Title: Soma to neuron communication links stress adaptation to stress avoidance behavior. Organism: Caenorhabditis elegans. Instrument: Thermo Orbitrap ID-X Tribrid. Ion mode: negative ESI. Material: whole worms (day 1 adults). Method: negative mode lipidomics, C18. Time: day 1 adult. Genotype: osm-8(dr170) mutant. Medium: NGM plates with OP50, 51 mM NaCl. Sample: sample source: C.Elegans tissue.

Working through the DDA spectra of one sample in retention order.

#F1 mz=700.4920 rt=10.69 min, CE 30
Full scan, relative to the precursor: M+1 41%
140.012;5 <C2H7NO4P->
196.039;7 <C5H11NO5P->
239.201;32 <C15H27O2->
241.218;4 <C15H29O2->
253.217;64 <C16H29O2->
253.250;4
254.220;3
267.196;4
267.233;100 <C17H31O2->
267.271;3
268.235;7
279.234;19
281.249;53 <C18H33O2->
450.262;5 <C21H41NO7P->
700.491;19 <C38H71NO8P- precursor>
Result: [M-H]- of PE 33:2, C38H72NO8P (rule-based lipid annotation).

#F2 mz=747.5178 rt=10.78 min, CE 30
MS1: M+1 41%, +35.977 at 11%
87.038;3
100.934;4
152.997;15 <C3H6O5P->
171.008;8
191.867;4
241.218;10 <C15H29O2->
255.199;6
255.233;98 <C16H31O2->
255.265;6
256.240;5
267.233;34 <C17H31O2->
269.249;26 <C17H33O2->
281.249;100 <C18H33O2->
281.286;6 <C19H37O->
282.252;5
295.266;13
350.190;4
417.242;4 <C21H38O6P->
483.274;4 <C22H44O9P->
747.518;70 <C40H76O10P- precursor>
Result: Level 3: PG 16:0_18:1 | C40H77O10P | [M-H]-.

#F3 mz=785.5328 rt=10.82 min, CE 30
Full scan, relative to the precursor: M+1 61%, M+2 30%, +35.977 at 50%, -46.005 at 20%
279.234;100 <C18H31O2->
281.249;28 <C18H33O2->
282.251;13
295.266;40
301.201;9 <C16H29O5->
785.535;54 <C43H78O10P- precursor>
Result: Composition C43H78O10P-; not identified further.

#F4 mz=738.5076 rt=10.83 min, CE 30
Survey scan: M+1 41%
140.012;4 <C2H7NO4P->
196.038;3
277.217;100 <C18H29O2->
278.221;7
281.249;39 <C18H33O2->
478.291;5
738.507;6 <C41H73NO8P- precursor>
Result: phosphatidylethanolamine; PE 18:1_18:3; C41H74NO8P; [M-H]-.

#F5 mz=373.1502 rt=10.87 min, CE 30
57.035;13 <C3H5O->
59.014;100 <C2H3O2->
87.009;18 <C3H3O3->
185.061;9 <C12H9O2->
327.280;11
Result: Composition C17H25O9-; not identified further.
